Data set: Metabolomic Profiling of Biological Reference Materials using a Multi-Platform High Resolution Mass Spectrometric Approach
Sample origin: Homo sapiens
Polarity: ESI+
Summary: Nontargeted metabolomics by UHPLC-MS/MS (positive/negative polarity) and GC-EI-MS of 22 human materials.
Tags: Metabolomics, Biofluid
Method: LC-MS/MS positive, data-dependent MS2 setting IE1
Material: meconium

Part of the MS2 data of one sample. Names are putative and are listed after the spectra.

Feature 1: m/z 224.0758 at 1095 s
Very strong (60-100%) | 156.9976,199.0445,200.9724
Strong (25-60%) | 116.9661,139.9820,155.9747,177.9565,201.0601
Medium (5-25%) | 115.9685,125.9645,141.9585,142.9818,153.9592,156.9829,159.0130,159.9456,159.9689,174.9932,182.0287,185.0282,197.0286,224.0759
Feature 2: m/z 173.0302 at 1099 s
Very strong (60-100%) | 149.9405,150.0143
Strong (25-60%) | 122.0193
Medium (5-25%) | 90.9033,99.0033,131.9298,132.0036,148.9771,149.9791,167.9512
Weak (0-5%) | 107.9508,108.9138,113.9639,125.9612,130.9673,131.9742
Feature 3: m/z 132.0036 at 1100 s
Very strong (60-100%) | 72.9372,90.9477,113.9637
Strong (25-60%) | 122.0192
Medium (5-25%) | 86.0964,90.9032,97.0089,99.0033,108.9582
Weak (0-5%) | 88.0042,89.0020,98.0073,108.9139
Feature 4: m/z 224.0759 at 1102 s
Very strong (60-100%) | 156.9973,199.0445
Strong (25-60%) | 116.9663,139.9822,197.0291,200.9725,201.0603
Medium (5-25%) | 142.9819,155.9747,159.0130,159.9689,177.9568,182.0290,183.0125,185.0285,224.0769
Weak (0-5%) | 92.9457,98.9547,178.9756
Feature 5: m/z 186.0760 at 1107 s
Very strong (60-100%) | 126.0550 [C6H8NO2+ loss of C2H4O2]
Strong (25-60%) | 144.0653 [C6H10NO3+ loss of C2H2O],186.0758 [C8H12NO4+ (precursor)]
Medium (5-25%) | 60.0446 [C2H6NO+],84.0443 [C4H6NO+],85.0283 [C4H5O2+],98.0608 [C5H8NO+ loss of C3H4O3],106.0647 [C7H8N+ loss of CH4O4],113.9634,114.0552 [C5H8NO2+ loss of C3H4O2],117.9592,127.0399 [C6H7O3+ loss of C2H5NO],138.0551 [C7H8NO2+ loss of CH4O2],168.0476,168.0653 [C8H10NO3+ loss of H2O],182.7897
Feature 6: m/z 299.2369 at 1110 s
Very strong (60-100%) | 299.2367 [C21H31O+ (precursor)]
Strong (25-60%) | 281.2265 [C21H29+ loss of H2O]
Medium (5-25%) | 149.1330 [C11H17+],159.1168 [C12H15+],206.2234,211.1487 [C16H19+ loss of C5H12O],217.1601,225.1623
Weak (0-5%) | 105.1362,161.1316 [C12H17+]
Feature 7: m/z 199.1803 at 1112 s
Very strong (60-100%) | 74.0964 [C4H12N+],199.1805 [C11H23N2O+ (precursor)]
Strong (25-60%) | 100.0756 [C5H10NO+ loss of C6H13N]
Medium (5-25%) | 125.0025,158.0029,171.0879
Weak (0-5%) | 83.0854,106.9921,117.1027,150.8133,156.9968,169.1041,176.0127
Feature 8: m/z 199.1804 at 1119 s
Very strong (60-100%) | 74.0965 [C4H12N+],199.1805 [C11H23N2O+ (precursor)]
Strong (25-60%) | 100.0757 [C5H10NO+ loss of C6H13N]
Medium (5-25%) | 156.9978,158.0030,171.0874
Weak (0-5%) | 51.0179,83.0855,91.9632,125.0027
Feature 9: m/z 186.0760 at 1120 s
Very strong (60-100%) | 126.0549 [C6H8NO2+ loss of C2H4O2],186.0760 [C8H12NO4+ (precursor)]
Medium (5-25%) | 60.0446 [C2H6NO+],84.0446 [C4H6NO+],85.0288 [C4H5O2+],93.0570,98.0600 [C5H8NO+ loss of C3H4O3],106.0650 [C7H8N+ loss of CH4O4],114.0551 [C5H8NO2+ loss of C3H4O2],138.0547 [C7H8NO2+ loss of CH4O2],144.0656 [C6H10NO3+ loss of C2H2O],153.0456,165.1779
Feature 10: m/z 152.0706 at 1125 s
Very strong (60-100%) | 110.0601 [C6H8NO+ loss of C2H2O],152.0707 [C8H10NO2+ (precursor)]
Medium (5-25%) | 107.9598
Weak (0-5%) | 92.0495,92.9004,104.0140,124.0758 [C7H10NO+ loss of CO],134.0605
Feature 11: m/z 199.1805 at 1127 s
Very strong (60-100%) | 74.0965 [C4H12N+],199.1805 [C11H23N2O+ (precursor)]
Strong (25-60%) | 100.0758 [C5H10NO+ loss of C6H13N]
Medium (5-25%) | 171.0879
Weak (0-5%) | 72.0443,156.9964,158.0025,176.0153
Feature 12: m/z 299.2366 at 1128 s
Very strong (60-100%) | 299.2368 [C21H31O+ (precursor)]
Strong (25-60%) | 281.2268 [C21H29+ loss of H2O]
Medium (5-25%) | 81.0699 [C6H9+],100.0333,109.1017 [C8H13+],135.1163 [C10H15+],145.1011 [C11H13+],159.1171 [C12H15+],161.1324 [C12H17+],175.1480 [C13H19+],199.1475 [C15H19+],201.1641 [C15H21+ loss of C6H10O],211.1483 [C16H19+ loss of C5H12O],255.2112 [C19H27+ loss of C2H4O],281.1928,288.2244
Weak (0-5%) | 64.9525,79.9634
Feature 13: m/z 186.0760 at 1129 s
Very strong (60-100%) | 126.0550 [C6H8NO2+ loss of C2H4O2]
Strong (25-60%) | 144.0660 [C6H10NO3+ loss of C2H2O],186.0760 [C8H12NO4+ (precursor)]
Medium (5-25%) | 84.0445 [C4H6NO+],84.0538,85.0284 [C4H5O2+],98.0596 [C5H8NO+ loss of C3H4O3],113.9636,114.0551 [C5H8NO2+ loss of C3H4O2],131.9738,138.0555 [C7H8NO2+ loss of CH4O2],168.0657 [C8H10NO3+ loss of H2O]
Feature 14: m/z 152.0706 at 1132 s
Very strong (60-100%) | 110.0601 [C6H8NO+ loss of C2H2O],152.0707 [C8H10NO2+ (precursor)]
Medium (5-25%) | 107.9595
Weak (0-5%) | 58.0654,67.9626,88.0043,92.9003,107.0492,124.0760,129.0204,134.0604 [C8H8NO+ loss of H2O]
Feature 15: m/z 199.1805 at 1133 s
Very strong (60-100%) | 74.0965 [C4H12N+],199.1806 [C11H23N2O+ (precursor)]
Strong (25-60%) | 100.0757 [C5H10NO+ loss of C6H13N]
Medium (5-25%) | 156.9969,171.0877
Weak (0-5%) | 64.0247,69.0134,83.0854,92.0803,138.0907
Feature 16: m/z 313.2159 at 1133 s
Very strong (60-100%) | 313.2155 [C21H29O2+ (precursor)]
Strong (25-60%) | 295.2049 [C21H27O+ loss of H2O]
Medium (5-25%) | 81.0698 [C6H9+],109.0649 [C7H9O+],145.1012 [C11H13+],153.8258,159.1167 [C12H15+],243.1764,253.1951 [C19H25+ loss of C2H4O2],277.1945 [C21H25+ loss of 2 H2O]
Feature 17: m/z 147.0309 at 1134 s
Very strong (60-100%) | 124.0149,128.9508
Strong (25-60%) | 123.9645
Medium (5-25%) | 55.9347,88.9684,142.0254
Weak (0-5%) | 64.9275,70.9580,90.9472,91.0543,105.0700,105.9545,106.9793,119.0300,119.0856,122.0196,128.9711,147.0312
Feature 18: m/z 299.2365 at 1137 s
Very strong (60-100%) | 299.2368 [C21H31O+ (precursor)]
Strong (25-60%) | 281.2263 [C21H29+ loss of H2O]
Medium (5-25%) | 81.0698 [C6H9+],85.0649 [C5H9O+],95.0860 [C7H11+],109.1014 [C8H13+],133.1007 [C10H13+],135.1168 [C10H15+],147.1169 [C11H15+],157.1015 [C12H13+],159.1175 [C12H15+],161.1324 [C12H17+],167.1160,171.1168 [C13H15+],189.1281 [C13H17O+],241.1986
Feature 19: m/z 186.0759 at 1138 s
Very strong (60-100%) | 126.0550 [C6H8NO2+ loss of C2H4O2]
Strong (25-60%) | 144.0657 [C6H10NO3+ loss of C2H2O],186.0760 [C8H12NO4+ (precursor)]
Medium (5-25%) | 84.0445 [C4H6NO+],84.8661,84.9596,85.0283 [C4H5O2+],98.0602 [C5H8NO+ loss of C3H4O3],113.9635,114.0549 [C5H8NO2+ loss of C3H4O2],131.9748,138.0548 [C7H8NO2+ loss of CH4O2],163.0021,168.0649 [C8H10NO3+ loss of H2O]
Weak (0-5%) | 56.9854
Feature 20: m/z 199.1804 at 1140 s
Very strong (60-100%) | 74.0964 [C4H12N+],199.1805 [C11H23N2O+ (precursor)]
Strong (25-60%) | 100.0757 [C5H10NO+ loss of C6H13N]
Medium (5-25%) | 117.1022 [C5H13N2O+ loss of C6H10],156.9970,171.0879
Weak (0-5%) | 72.0483,83.0856,125.0028,135.8498,150.0704
Feature 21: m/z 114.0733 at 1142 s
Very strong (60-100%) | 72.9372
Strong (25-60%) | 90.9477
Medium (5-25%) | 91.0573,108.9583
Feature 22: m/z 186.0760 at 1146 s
Very strong (60-100%) | 126.0550 [C6H8NO2+ loss of C2H4O2],186.0761 [C8H12NO4+ (precursor)]
Strong (25-60%) | 144.0658 [C6H10NO3+ loss of C2H2O]
Medium (5-25%) | 52.9820,60.0448 [C2H6NO+],67.9870,84.0446 [C4H6NO+],85.0284 [C4H5O2+],98.0598 [C5H8NO+ loss of C3H4O3],106.0646 [C7H8N+ loss of CH4O4],113.9640,114.0549 [C5H8NO2+ loss of C3H4O2],133.0589,138.0549 [C7H8NO2+ loss of CH4O2],139.1040,168.0654 [C8H10NO3+ loss of H2O]
Feature 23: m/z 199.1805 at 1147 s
Very strong (60-100%) | 74.0964 [C4H12N+],199.1804 [C11H23N2O+ (precursor)]
Strong (25-60%) | 100.0758 [C5H10NO+ loss of C6H13N]
Medium (5-25%) | 156.9977,171.0873
Weak (0-5%) | 72.0446,76.0347,83.0857 [C6H11+],91.9191
Feature 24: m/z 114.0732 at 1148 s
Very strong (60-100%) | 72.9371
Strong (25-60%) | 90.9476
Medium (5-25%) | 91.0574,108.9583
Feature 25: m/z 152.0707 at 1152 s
Very strong (60-100%) | 110.0601 [C6H8NO+ loss of C2H2O],152.0706 [C8H10NO2+ (precursor)]
Medium (5-25%) | 107.9600
Weak (0-5%) | 59.0732,92.9000,111.0441 [C6H7O2+ loss of C2H3N],124.0759,133.9272,134.0602 [C8H8NO+ loss of H2O]

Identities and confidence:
1 (224.0758): Unassigned.
2 (173.0302): No confident match or formula.
3 (132.0036): No annotation.
4 (224.0759): No confident match or formula.
5 (186.0760): Ion formula C8H12NO4+; adduct and structure open.
Possible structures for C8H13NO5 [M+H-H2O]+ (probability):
0.11 CC1=NC2C(O1)OC(CO)C(O)C2O
0.04 2-Acetamidoglucal, CC(=O)NC1=COC(CO)C(O)C1O
0.04 CC(=O)NC1C2OCC(O2)C(O)C1O
0.81 other
6 (299.2369): Ion formula C21H31O+; adduct and structure open. (p = 0.99).
Possible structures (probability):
0.20 CC(=O)C1CCC2C3CC=C4C=CCCC4(C)C3CCC12C as [M+H]+
0.04 pregnenolone, CC(=O)C1CCC2C3CC=C4CC(O)CCC4(C)C3CCC12C as [M+H-H2O]+
0.03 C=C1CCC2CCC3C4CCC(=O)C4(C)CCC3C2(C)C1=C as [M+H]+
0.73 other
7 (199.1803): C11H23N2O+; most likely C11H22N2O as [M+H]+. No structure assigned. Class: Organic carbonic acids and derivatives. (p = 0.97).
Possible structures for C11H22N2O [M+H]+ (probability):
0.18 3-cyclohexyl-1,1-diethylurea, CCN(CC)C(=O)NC1CCCCC1
0.04 3-(cyclopentylmethyl)-1,1-diethylurea, CCN(CC)C(=O)NCC1CCCC1
0.78 other
8 (199.1804): C11H23N2O+; most likely C11H22N2O as [M+H]+. No structure assigned. Class: Organic carbonic acids and derivatives. (p = 0.98).
Possible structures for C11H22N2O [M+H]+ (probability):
0.18 3-cyclohexyl-1,1-diethylurea, CCN(CC)C(=O)NC1CCCCC1
0.04 3-(cyclopentylmethyl)-1,1-diethylurea, CCN(CC)C(=O)NCC1CCCC1
0.78 other
9 (186.0760): Ion formula C8H12NO4+; adduct and structure open.
Possible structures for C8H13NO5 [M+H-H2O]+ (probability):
0.11 CC1=NC2C(O1)OC(CO)C(O)C2O
0.04 2-Acetamidoglucal, CC(=O)NC1=COC(CO)C(O)C1O
0.04 CC(=O)NC1C2OCC(O2)C(O)C1O
0.81 other
10 (152.0706): Ion formula C8H10NO2+; adduct and structure open.
11 (199.1805): C11H23N2O+; most likely C11H22N2O as [M+H]+. No structure assigned. Class: Organic carbonic acids and derivatives.
Possible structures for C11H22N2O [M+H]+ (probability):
0.18 3-cyclohexyl-1,1-diethylurea, CCN(CC)C(=O)NC1CCCCC1
0.04 3-(cyclopentylmethyl)-1,1-diethylurea, CCN(CC)C(=O)NCC1CCCC1
0.78 other
12 (299.2366): Ion formula C21H31O+; adduct and structure open. Class: Steroids and steroid derivatives. (p = 1.00)
13 (186.0760): Ion formula C8H12NO4+; adduct and structure open. (p = 1.00).
Possible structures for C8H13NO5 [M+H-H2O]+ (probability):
0.11 CC1=NC2C(O1)OC(CO)C(O)C2O
0.04 2-Acetamidoglucal, CC(=O)NC1=COC(CO)C(O)C1O
0.04 CC(=O)NC1C2OCC(O2)C(O)C1O
0.81 other
14 (152.0706): Ion formula C8H10NO2+; adduct and structure open. (p = 1.00)
15 (199.1805): C11H23N2O+; most likely C11H22N2O as [M+H]+. No structure assigned. Class: Organic carbonic acids and derivatives. (p = 0.98).
Possible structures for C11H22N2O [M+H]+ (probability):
0.18 3-cyclohexyl-1,1-diethylurea, CCN(CC)C(=O)NC1CCCCC1
0.04 3-(cyclopentylmethyl)-1,1-diethylurea, CCN(CC)C(=O)NCC1CCCC1
0.78 other
16 (313.2159): Ion formula C21H29O2+; adduct and structure open. Class: Steroids and steroid derivatives.
Possible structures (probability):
0.30 dydrogesterone, CC(=O)C1CCC2C3C=CC4=CC(=O)CCC4(C)C3CCC12C as [M+H]+
0.09 tupipregnenolone, CC(=O)C1=CCC2C3CC=C4CC(O)CC(O)C4(C)C3CCC12C as [M+H-H2O]+
0.05 C=C1CC2C3CCC4CC(=O)CCC4C3CCC2(C)C1(O)C(C)=O as [M+H-H2O]+
0.05 CC(=O)C1=CCC2C3CC4OC45CC(O)CCC5(C)C3CCC12C as [M+H-H2O]+
0.04 Bezisterim, C#CC1(O)CCC2C3C(O)C=C4CC(O)CCC4(C)C3CCC21C as [M+H-H2O]+
0.47 other
17 (147.0309): Unassigned.
18 (299.2365): Ion formula C21H31O+; adduct and structure open. Class: Steroids and steroid derivatives.
19 (186.0759): Ion formula C8H12NO4+; adduct and structure open. (p = 1.00).
Possible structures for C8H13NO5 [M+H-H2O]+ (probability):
0.11 CC1=NC2C(O1)OC(CO)C(O)C2O
0.04 2-Acetamidoglucal, CC(=O)NC1=COC(CO)C(O)C1O
0.04 CC(=O)NC1C2OCC(O2)C(O)C1O
0.81 other
20 (199.1804): C11H23N2O+; most likely C11H22N2O as [M+H]+. No structure assigned. Class: Organic carbonic acids and derivatives. (p = 0.98).
Possible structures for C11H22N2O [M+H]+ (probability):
0.18 3-cyclohexyl-1,1-diethylurea, CCN(CC)C(=O)NC1CCCCC1
0.04 3-(cyclopentylmethyl)-1,1-diethylurea, CCN(CC)C(=O)NCC1CCCC1
0.78 other
21 (114.0733): No annotation.
22 (186.0760): Ion formula C8H12NO4+; adduct and structure open.
Possible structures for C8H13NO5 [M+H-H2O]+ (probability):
0.11 CC1=NC2C(O1)OC(CO)C(O)C2O
0.04 2-Acetamidoglucal, CC(=O)NC1=COC(CO)C(O)C1O
0.04 CC(=O)NC1C2OCC(O2)C(O)C1O
0.81 other
23 (199.1805): C11H23N2O+; most likely C11H22N2O as [M+H]+. No structure assigned. Class: Organic carbonic acids and derivatives. (p = 0.98).
Possible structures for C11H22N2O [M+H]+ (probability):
0.18 3-cyclohexyl-1,1-diethylurea, CCN(CC)C(=O)NC1CCCCC1
0.04 3-(cyclopentylmethyl)-1,1-diethylurea, CCN(CC)C(=O)NCC1CCCC1
0.78 other
24 (114.0732): Not annotated.
25 (152.0707): Ion formula C8H10NO2+; adduct and structure open.
